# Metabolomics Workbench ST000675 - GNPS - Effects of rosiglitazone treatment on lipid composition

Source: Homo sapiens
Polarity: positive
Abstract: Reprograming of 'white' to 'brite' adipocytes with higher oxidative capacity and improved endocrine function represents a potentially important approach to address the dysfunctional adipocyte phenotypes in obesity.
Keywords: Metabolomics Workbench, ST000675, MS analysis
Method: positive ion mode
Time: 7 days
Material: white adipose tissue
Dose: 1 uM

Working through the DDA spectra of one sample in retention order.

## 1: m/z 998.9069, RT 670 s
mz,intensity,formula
998.9052,999,C64H120NO6+ (precursor)
701.6392,376,
599.4996,185,
981.8759,127,
699.6261,101,C46H83O4+
601.5135,55,
703.6599,27,C46H87O4+
627.5291,21,
673.6105,13,
603.5303,11,
963.8699,10,
263.2354,9,
675.6260,8,
Assignment: The ion is C64H120NO6+. Confidence 0.99.

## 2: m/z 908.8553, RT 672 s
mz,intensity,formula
908.8576,999,C57H114NO6+ (precursor)
607.5625,632,
635.5940,377,C41H79O4+
579.5321,145,C37H71O4+
663.6254,132,C43H83O4+
523.4701,125,C33H63O4+
551.5017,83,C35H67O4+
606.5521,32,
608.5664,22,
609.5727,18,
495.4396,15,
691.6545,14,
605.5491,11,
578.5176,7,
Assignment: Lipid: TG 54:0 (C57H110O6, [M+NH4]+).

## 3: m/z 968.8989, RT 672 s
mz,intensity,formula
671.6309,999,C45H83O3+
669.6139,424,
951.8630,402,
673.6456,142,C45H85O3+
599.5020,125,C39H67O4+
603.5334,111,C39H71O4+
697.6459,104,C47H85O3+
661.6126,94,C43H81O4+
601.5230,57,C39H69O4+
695.6356,57,C47H83O3+
575.5040,53,C37H67O4+
659.5985,50,C43H79O4+
960.9108,50,
663.6205,49,
687.6277,48,C45H83O4+
960.8752,35,
645.6121,34,
633.5821,30,
Assignment: The ion is C63H118NO5+. This ion alone may not settle the call. Confidence 0.90.

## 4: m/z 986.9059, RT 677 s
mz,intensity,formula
986.9028,999,C63H120NO6+ (precursor)
687.6240,625,
601.5152,619,
689.6395,610,
969.8801,142,C63H117O6+ (loss of NH3)
603.5312,58,
715.6572,33,C47H87O4+
573.4880,32,C37H65O4+
263.2370,26,C18H31O+
951.8682,24,
685.6089,21,
629.5453,21,
425.3970,21,
713.6407,17,
659.5922,16,
983.7328,12,
339.2894,12,
265.2521,11,
Assignment: The ion is best explained as C63H120NO6+.

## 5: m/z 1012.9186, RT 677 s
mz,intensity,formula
1012.9191,999,C65H122NO6+ (precursor)
715.6558,324,C47H87O4+
713.6404,203,C47H85O4+
995.8935,131,
599.5005,115,C39H67O4+
601.5156,114,C39H69O4+
627.5307,55,
687.6221,41,
603.5317,38,C39H71O4+
689.6407,26,C45H85O4+
717.6742,17,C47H89O4+
629.5471,16,C41H73O4+
685.6088,16,
977.8859,13,C65H117O5+ (loss of H2O + NH3)
711.6270,11,
263.2372,7,
1009.6645,6,
655.5607,6,
Assignment: Level 4: C65H122NO6+.

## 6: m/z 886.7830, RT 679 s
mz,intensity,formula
886.7805,999,C56H104NO6+ (precursor)
589.5133,270,
601.5123,167,
587.4995,159,
599.5045,66,C39H67O4+
869.7518,65,
604.5410,34,
602.5077,23,
591.5405,18,C38H71O4+
613.5328,18,
591.5024,17,C37H67O5+
615.5425,14,
869.7186,14,
615.4988,12,C39H67O5+
589.6011,12,
587.5491,11,
603.5350,10,
573.4847,10,
Assignment: The ion is best explained as C56H104NO6+.

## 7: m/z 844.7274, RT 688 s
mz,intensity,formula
844.7347,999,C53H98NO6+ (precursor)
547.4693,331,C35H63O4+
573.4868,209,C37H65O4+
827.7113,107,C53H95O6+ (loss of NH3)
599.4972,104,
549.4858,75,C35H65O4+
545.4510,69,
601.5164,51,C39H69O4+
571.4717,51,C37H63O4+
809.6979,19,C53H93O5+ (loss of H2O + NH3)
575.4959,18,
263.2370,10,
588.5911,9,
311.2543,6,
261.2338,6,
237.2247,6,
265.2586,5,
Assignment: The ion is C53H98NO6+. Confidence 1.00.

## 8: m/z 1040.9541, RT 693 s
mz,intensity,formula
1040.9514,999,C67H126NO6+ (precursor)
743.6896,165,C49H91O4+
741.6716,159,C49H89O4+
601.5173,95,C39H69O4+
1023.9252,92,
627.5312,44,C41H71O4+
715.6528,37,
717.6784,29,C47H89O4+
599.5005,28,C39H67O4+
603.5326,19,C39H71O4+
629.5410,17,
655.5628,16,C43H75O4+
689.6400,14,
713.6293,13,
767.6851,13,
687.6348,12,C45H83O4+
745.7046,10,C49H93O4+
1005.9291,10,C67H121O5+ (loss of H2O + NH3)
Assignment: The ion is C67H126NO6+. Confidence 0.94.

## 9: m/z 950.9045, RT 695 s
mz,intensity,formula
950.9036,999,C60H120NO6+ (precursor)
677.6411,357,C44H85O4+
551.4996,161,
649.6115,118,C42H81O4+
651.6073,70,
579.5322,64,C37H71O4+
705.6797,63,C46H89O4+
565.5195,40,C36H69O4+
651.5370,34,
537.4863,34,C34H65O4+
603.5306,32,
933.7817,30,
523.4719,29,C33H63O4+
691.6641,27,C45H87O4+
663.6303,23,C43H83O4+
601.5244,19,
635.6053,17,
653.5621,15,
Assignment: [M+NH4]+ of TG 57:0, C60H116O6 (rule-based lipid annotation).

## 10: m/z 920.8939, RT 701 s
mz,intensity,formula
647.6306,999,C43H83O3+
621.6136,892,
649.6439,571,
675.6616,405,C45H87O3+
903.8679,177,
577.5157,164,
549.4862,136,
88.1133,128,
575.5066,65,
591.5691,62,C39H75O3+
619.5955,56,
563.5430,40,
623.5034,26,
603.5339,23,
605.5500,23,
599.5007,22,
633.5825,21,
661.6144,20,
Assignment: The ion is C59H118NO5+. Confidence 0.99.

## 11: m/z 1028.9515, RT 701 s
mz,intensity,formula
1028.9531,999,C66H126NO6+ (precursor)
729.6718,234,C48H89O4+
731.6876,233,C48H91O4+
601.5163,206,C39H69O4+
1011.9255,42,
629.5498,28,C41H73O4+
701.6387,18,
703.6536,17,
573.4856,12,C37H65O4+
757.7066,12,C50H93O4+
715.6561,10,C47H87O4+
993.9148,10,
615.5314,10,C40H71O4+
717.6623,7,
755.6876,6,
743.6944,6,
727.6689,6,
263.2371,6,
Assignment: Ion C66H126NO6+, likely [M+NH4]+ of C66H122O6; structure open. Confidence 0.99.

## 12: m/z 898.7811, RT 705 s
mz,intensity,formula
898.7818,999,C57H104NO6+ (precursor)
601.5165,471,C39H69O4+
599.5004,353,C39H67O4+
881.7535,167,
603.5294,54,
577.5162,19,
263.2364,12,
625.5178,12,
600.5051,11,
863.7501,11,
575.4955,9,
265.2545,8,
337.2753,7,
339.2909,7,
261.2224,6,
597.4852,5,
Assignment: The ion is C57H104NO6+. Confidence 0.99.

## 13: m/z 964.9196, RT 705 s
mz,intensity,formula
964.9201,999,C61H122NO6+ (precursor)
691.6580,407,C45H87O4+
663.6220,175,
551.5023,158,C35H67O4+
579.5327,123,C37H71O4+
719.6890,108,C47H91O4+
523.4709,55,
635.6006,33,C41H79O4+
882.7490,30,
607.5665,23,C39H75O4+
599.5058,10,
664.6326,10,
879.7463,8,
495.4428,7,
565.5320,7,
601.5066,6,
961.8377,5,
Assignment: Level 4: C61H122NO6+.

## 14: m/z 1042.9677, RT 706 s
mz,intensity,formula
1042.9697,999,C67H128NO6+ (precursor)
743.6874,241,C49H91O4+
745.7018,135,
603.5308,72,
629.5472,55,C41H73O4+
715.6547,47,
601.5156,43,C39H69O4+
1025.9456,40,C67H125O6+ (loss of NH3)
575.5000,36,
769.7015,35,
717.6722,33,C47H89O4+
657.5774,29,
687.6271,27,C45H83O4+
631.5565,23,
659.5927,17,
771.7261,15,C51H95O4+
741.6734,14,C49H89O4+
713.6357,13,
Assignment: The ion is C67H128NO6+. Confidence 0.99.

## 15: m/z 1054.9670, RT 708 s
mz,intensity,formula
1054.9679,999,C68H128NO6+ (precursor)
757.6987,227,
599.5018,126,C39H67O4+
1037.9419,77,C68H125O6+ (loss of NH3)
755.6817,52,
759.7115,34,
601.5133,30,
881.7502,27,
755.7053,22,
603.5452,12,
703.6547,11,
953.6965,10,
705.6648,10,
603.5167,9,
783.6895,9,
627.5154,8,
731.6988,8,
882.7815,7,
Assignment: The ion is C68H128NO6+. Confidence 0.95.

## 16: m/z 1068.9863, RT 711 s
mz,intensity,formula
1068.9823,999,C69H130NO6+ (precursor)
771.7188,194,C51H95O4+
769.7007,165,
601.5185,126,C39H69O4+
1051.9518,54,
797.7324,32,
603.5330,28,C39H71O4+
599.5014,21,C39H67O4+
575.5021,13,
627.5365,12,C41H71O4+
1033.9268,12,
773.7430,11,C51H97O4+
767.7004,10,
507.4814,8,
795.7126,8,
717.6494,8,
573.4885,7,
659.5923,6,
Assignment: The ion is C69H130NO6+. Confidence 0.98.

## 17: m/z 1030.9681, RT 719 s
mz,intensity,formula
1030.9681,999,C66H128NO6+ (precursor)
731.6887,295,C48H91O4+
603.5333,132,C39H71O4+
733.7033,115,C48H93O4+
575.5013,107,C37H67O4+
757.7049,85,C50H93O4+
759.7203,41,C50H95O4+
729.6775,27,C48H89O4+
631.5645,25,C41H75O4+
1013.9405,15,
701.6388,13,
617.5505,12,C40H73O4+
717.6761,11,
589.5166,11,
703.6572,9,
547.4724,8,
771.7200,7,
745.7029,7,
Assignment: Ion formula probably C66H128NO6+.

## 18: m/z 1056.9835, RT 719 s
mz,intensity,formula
1056.9841,999,C68H130NO6+ (precursor)
759.7166,240,
757.7025,216,
601.5185,189,C39H69O4+
1039.9561,33,
573.4824,9,
783.7221,9,
729.6785,8,
629.5538,8,
575.4982,8,
785.7259,8,
603.5349,7,
755.6920,7,
263.2376,6,
1021.9424,6,
495.4790,6,
Assignment: The ion is C68H130NO6+. Confidence 0.99.

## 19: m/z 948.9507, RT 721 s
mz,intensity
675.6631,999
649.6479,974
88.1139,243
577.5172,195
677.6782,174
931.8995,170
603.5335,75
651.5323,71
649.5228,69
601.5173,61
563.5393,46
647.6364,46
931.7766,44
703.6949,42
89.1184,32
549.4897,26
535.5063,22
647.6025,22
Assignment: No annotation.

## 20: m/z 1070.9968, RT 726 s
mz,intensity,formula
1071.0016,999,C69H132NO6+ (precursor)
771.7217,260,C51H95O4+
773.7380,109,C51H97O4+
603.5338,92,C39H71O4+
797.7371,50,C53H97O4+
575.5009,47,
601.5172,46,C39H69O4+
1053.9740,35,C69H129O6+ (loss of NH3)
799.7503,28,C53H99O4+
685.6133,20,C45H81O4+
629.5482,17,C41H73O4+
687.6289,15,C45H83O4+
769.7032,14,C51H93O4+
743.6871,10,
745.7045,10,
577.5155,8,
715.6564,8,
657.5751,8,
Assignment: Ion formula probably C69H132NO6+.
